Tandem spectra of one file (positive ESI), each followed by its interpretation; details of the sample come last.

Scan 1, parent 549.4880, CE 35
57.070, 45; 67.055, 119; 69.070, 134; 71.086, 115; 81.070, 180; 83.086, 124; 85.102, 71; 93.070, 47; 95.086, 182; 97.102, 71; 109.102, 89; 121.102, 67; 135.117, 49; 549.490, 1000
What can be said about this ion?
Fragment formulas: 95.086 C7H11+, 83.086 C6H11+, 81.070 C6H9+, 71.086 C5H11+, 69.070 C5H9+, 67.055 C5H7+. Ion formula C35H65O4+; adduct and structure open. Likely class: Glycerolipids. Confidence 1.00. Retention 58 s.

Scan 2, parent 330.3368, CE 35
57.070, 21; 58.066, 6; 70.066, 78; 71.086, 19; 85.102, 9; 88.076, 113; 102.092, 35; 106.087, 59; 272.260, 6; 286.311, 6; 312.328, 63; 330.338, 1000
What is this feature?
Fragments: 312.328 C20H42NO+, 106.087 C4H12NO2+, 88.076 C4H10NO+, 70.066 C4H8N+. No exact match. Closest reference: Lauryldiethanolamine, CCCCCCCCCCCCN(CCO)CCO ([M+H]+ 274.2741), shifted by +56.0626 (+C4H8). So [M+H]+ of C20H43NO2. Most simply C4H8 more (longer chain), position undetermined. Retention 83 s.

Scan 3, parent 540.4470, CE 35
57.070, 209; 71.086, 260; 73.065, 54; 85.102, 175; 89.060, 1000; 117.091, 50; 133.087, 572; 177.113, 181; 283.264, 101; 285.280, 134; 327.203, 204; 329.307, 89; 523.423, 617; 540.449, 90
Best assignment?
C28H62NO8+; most likely C28H58O8 as [M+NH4]+. No structure assigned. Confidence 0.95. Retention 69 s.
Chance of each structure for C28H58O8 [M+NH4]+: CCCCCCCCCCCCCCOCCOCCOCCOCCOCCOCCOCCO 0.52 | none of these 0.48

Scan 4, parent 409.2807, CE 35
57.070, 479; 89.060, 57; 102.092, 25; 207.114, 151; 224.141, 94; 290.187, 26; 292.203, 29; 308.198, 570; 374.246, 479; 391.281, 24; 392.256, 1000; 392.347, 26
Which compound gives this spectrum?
Tentative composition C21H37N4O4+. Confidence 0.89. Retention 66 s.

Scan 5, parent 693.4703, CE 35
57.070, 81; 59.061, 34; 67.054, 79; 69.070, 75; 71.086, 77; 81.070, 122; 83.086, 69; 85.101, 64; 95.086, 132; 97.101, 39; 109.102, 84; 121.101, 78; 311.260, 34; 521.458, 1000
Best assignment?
Fragment formulas: 521.458 C33H61O4+, 95.086 C7H11+. C36H70O10P+; most likely C36H69O10P as [M+H]+. No structure assigned. Likely class: Glycerophospholipids. Confidence 0.96. Retention 63 s.

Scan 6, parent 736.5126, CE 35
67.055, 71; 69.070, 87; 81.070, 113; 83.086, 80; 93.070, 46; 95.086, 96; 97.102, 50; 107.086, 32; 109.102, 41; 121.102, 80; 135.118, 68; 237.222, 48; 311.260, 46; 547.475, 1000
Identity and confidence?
Fragment formulas: 547.475 C35H63O4+, 95.086 C7H11+, 81.070 C6H9+, 69.070 C5H9+. phosphatidylglycerol (or its isomer BMP); PG 32:2; C38H71O10P; [M+NH4]+. Sum composition; the individual chains are not resolved. Retention 58 s.

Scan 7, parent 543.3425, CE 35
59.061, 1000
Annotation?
Ion formula C31H47N2O6+; adduct and structure open. This ion alone may not settle the call. Confidence 0.97. Retention 66 s.

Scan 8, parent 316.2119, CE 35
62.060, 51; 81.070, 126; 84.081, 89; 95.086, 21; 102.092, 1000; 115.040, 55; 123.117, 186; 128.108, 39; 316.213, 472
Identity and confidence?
Peaks explained: 123.117 C9H15+, 102.092 C5H12NO+. Ion formula C16H30NO5+; adduct and structure open. Likely class: Fatty Acyls. Confidence 0.96. Retention 77 s.

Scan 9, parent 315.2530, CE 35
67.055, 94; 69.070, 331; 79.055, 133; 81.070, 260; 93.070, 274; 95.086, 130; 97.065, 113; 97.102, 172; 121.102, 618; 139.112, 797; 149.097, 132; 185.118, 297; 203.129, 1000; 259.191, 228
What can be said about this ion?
Fragments: 203.129 C10H19O4+, 139.112 C9H15O+, 121.102 C9H13+, 69.070 C5H9+. [M+H]+ of Dibutyl sebacate (C18H34O4); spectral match. CCCCOC(=O)CCCCCCCCC(=O)OCCCC. Retention 64 s.

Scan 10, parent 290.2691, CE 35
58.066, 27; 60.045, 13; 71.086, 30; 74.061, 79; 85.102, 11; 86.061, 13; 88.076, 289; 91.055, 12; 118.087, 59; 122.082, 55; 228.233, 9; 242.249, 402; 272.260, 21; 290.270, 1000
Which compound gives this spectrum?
Peaks explained: 242.249 C15H32NO+, 88.076 C4H10NO+. Tentative composition C16H36NO3+. Confidence 0.50. Retention 81 s.

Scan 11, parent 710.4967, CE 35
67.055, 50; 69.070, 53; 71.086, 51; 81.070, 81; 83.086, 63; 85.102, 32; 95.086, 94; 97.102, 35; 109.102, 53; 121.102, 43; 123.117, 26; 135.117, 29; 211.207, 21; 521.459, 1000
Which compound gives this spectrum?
PG 30:1, C36H69O10P, [M+NH4]+; phosphatidylglycerol (or its isomer BMP) by its class-specific fragments. Only the total of carbons and double bonds is known. Retention 59 s.

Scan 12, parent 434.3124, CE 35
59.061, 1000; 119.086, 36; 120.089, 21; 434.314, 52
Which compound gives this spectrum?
Ion formula C23H40N5O3+; adduct and structure open. This ion alone may not settle the call. Confidence 0.95. Retention 65 s.

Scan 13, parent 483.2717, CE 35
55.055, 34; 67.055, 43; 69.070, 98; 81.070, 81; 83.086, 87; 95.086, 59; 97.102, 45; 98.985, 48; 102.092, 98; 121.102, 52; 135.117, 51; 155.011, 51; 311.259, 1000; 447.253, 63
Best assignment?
C22H44O9P+; most likely C22H43O9P as [M+H]+. No structure assigned. Confidence 0.96. Retention 74 s.

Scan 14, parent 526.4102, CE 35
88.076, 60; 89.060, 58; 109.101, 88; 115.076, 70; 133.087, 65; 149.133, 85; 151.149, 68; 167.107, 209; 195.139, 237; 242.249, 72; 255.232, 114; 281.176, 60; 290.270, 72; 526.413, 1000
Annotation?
Precursor ion composition C30H56NO6+; no structure assigned. Retention 73 s.

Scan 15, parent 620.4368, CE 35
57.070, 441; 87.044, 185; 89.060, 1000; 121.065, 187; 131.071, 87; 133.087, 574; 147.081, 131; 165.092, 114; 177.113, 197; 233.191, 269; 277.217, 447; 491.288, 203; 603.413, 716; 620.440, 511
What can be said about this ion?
Fragment formulas: 603.413 C32H59O10+, 89.060 C4H9O2+. Level 3: related to the [M+NH4]+ ion of Nonoxynol-9, CCCCCCCCCc1ccc(OCCOCCOCCOCCOCCOCCOCCOCCOCCO)cc1, with -CH2 (-14.0157 Da). Ion C32H62NO10+, neutral C32H58O10. Suggests one CH2 fewer (demethylated form or lower homolog). Treat the relationship as a lead only. Retention 71 s.

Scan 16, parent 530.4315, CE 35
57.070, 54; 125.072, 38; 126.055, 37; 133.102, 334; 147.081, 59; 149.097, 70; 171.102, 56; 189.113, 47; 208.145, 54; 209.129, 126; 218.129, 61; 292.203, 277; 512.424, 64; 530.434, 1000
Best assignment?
Precursor ion composition C32H56N3O3+; no structure assigned. Retention 64 s.

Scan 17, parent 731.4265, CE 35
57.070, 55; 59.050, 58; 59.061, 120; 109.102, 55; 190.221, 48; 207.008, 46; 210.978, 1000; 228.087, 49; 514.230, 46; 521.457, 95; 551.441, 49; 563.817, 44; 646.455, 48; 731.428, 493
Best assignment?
Tentative composition C36H69KO10P+. Retention 62 s.

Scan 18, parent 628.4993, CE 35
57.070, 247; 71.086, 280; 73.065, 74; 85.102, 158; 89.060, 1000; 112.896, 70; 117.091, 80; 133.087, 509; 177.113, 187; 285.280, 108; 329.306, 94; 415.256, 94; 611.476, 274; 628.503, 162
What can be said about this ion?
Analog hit: Polidocanol | CCCCCCCCCCCCOCCOCCOCCOCCOCCOCCOCCOCCOCCO | [M+NH4]+ | delta +28.0313 | +C2H4. So [M+NH4]+ of C32H66O10. Suggests C2H4 more (chain two carbons longer, or two methyls). Retention 69 s.

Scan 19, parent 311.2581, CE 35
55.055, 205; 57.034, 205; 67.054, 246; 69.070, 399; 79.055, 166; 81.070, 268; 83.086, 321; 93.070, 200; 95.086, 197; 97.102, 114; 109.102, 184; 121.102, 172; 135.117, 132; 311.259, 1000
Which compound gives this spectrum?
Ion formula C19H35O3+; adduct and structure open. Likely class: Glycerolipids. Confidence 1.00. Retention 74 s.

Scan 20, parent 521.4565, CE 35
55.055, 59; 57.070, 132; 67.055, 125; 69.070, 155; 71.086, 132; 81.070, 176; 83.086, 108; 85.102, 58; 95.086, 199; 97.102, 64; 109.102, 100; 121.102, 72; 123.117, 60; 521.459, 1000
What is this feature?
Fragment formulas: 95.086 C7H11+, 81.070 C6H9+, 71.086 C5H11+, 69.070 C5H9+. Ion formula C33H61O4+; adduct and structure open. Likely class: Glycerolipids. Confidence 0.99. Retention 61 s.

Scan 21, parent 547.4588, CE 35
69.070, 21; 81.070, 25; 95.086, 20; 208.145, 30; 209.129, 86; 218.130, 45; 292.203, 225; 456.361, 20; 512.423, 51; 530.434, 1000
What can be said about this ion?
Fragments: 530.434 C32H56N3O3+, 292.203 C16H26N3O2+. Tentative composition C32H59N4O3+. Confidence 0.82. Retention 61 s.

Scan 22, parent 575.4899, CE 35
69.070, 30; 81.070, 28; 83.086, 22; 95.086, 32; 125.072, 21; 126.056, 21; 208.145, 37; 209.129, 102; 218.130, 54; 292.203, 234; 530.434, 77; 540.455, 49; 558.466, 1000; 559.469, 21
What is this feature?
Tentative composition C34H63N4O3+. Confidence 0.80. Retention 61 s.

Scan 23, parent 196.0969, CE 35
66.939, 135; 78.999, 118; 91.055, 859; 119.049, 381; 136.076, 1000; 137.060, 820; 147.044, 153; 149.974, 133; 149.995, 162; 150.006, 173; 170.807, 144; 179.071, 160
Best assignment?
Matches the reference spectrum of Tyrosine methyl ester. Formula C10H13NO3, ion [M+H]+, structure COC(=O)C(N)Cc1ccc(O)cc1. A positional isomer or stereoisomer could give the same spectrum. Belongs to Organic acids and derivatives > Carboxylic acids and derivatives. Retention 82 s.

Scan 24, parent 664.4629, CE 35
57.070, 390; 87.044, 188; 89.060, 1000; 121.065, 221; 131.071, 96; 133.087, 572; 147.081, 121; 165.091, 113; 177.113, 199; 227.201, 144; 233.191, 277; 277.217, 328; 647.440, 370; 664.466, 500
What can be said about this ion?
Assigned ions: 647.440 C34H63O11+, 133.087 C6H13O3+, 89.060 C4H9O2+, 57.070 C4H9+. C34H66NO11+; most likely C34H62O11 as [M+NH4]+. No structure assigned. Confidence 0.97. Retention 71 s.
Chance of each structure for C34H62O11 [M+NH4]+: Oxtoxynol-10, CC(C)(C)CC(C)(C)c1ccc(OCCOCCOCCOCCOCCOCCOCCOCCOCCOCCO)cc1 0.48 | CCCCCCCCc1ccc(OCCOCCOCCOCCOCCOCCOCCOCCOCCOCCO)cc1 0.10 | none of these 0.42

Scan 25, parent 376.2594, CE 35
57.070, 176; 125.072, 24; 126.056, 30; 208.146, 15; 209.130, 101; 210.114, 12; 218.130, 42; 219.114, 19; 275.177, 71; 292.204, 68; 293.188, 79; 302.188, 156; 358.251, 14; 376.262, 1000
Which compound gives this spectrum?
Fragment formulas: 302.188 C17H24N3O2+, 57.070 C4H9+. Ion formula C21H34N3O3+; adduct and structure open. Confidence 0.97. Retention 64 s.

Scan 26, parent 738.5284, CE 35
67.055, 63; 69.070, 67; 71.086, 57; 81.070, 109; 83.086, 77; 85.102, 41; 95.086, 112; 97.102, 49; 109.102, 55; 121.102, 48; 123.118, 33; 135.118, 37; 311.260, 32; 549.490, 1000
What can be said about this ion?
[M+NH4]+ of PG 32:1, C38H73O10P (rule-based lipid annotation). Only the total of carbons and double bonds is known. Retention 58 s.

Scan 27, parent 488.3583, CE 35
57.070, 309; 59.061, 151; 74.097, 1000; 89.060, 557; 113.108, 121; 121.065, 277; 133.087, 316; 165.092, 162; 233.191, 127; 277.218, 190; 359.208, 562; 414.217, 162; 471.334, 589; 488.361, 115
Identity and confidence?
Ion formula C26H50NO7+; adduct and structure open. Likely class: Benzene and substituted derivatives. Confidence 1.00. Retention 70 s.

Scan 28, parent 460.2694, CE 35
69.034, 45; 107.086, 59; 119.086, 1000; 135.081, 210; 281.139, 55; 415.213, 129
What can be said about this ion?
Level 4: C26H38NO6+. Retention 71 s.

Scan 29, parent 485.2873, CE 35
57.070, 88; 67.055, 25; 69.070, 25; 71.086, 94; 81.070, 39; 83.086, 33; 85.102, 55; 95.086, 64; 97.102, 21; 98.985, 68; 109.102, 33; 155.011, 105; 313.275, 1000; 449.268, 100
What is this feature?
Level 3: C22H45O9P | [M+H]+ | LPG 16:0 or isomer. Branching and the place of the chain on the backbone are not determined. (lysophosphatidylglycerol). Retention 74 s.

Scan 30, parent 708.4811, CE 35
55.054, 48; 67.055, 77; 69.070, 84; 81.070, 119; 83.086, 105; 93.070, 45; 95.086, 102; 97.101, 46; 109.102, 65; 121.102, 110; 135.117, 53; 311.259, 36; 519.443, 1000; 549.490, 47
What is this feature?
Lipid: PG 30:2 (C36H67O10P, [M+NH4]+). Only the total of carbons and double bonds is known. Retention 62 s.

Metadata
Species: Vibrio cholerae
Instrument: Thermo Fusion Orbitrap
Study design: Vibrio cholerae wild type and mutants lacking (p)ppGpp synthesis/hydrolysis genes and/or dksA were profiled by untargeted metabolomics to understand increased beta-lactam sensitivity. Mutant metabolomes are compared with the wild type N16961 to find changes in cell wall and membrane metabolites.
Material: bacterial cells
Method: hilic pos
Strain: N16961 background
Sample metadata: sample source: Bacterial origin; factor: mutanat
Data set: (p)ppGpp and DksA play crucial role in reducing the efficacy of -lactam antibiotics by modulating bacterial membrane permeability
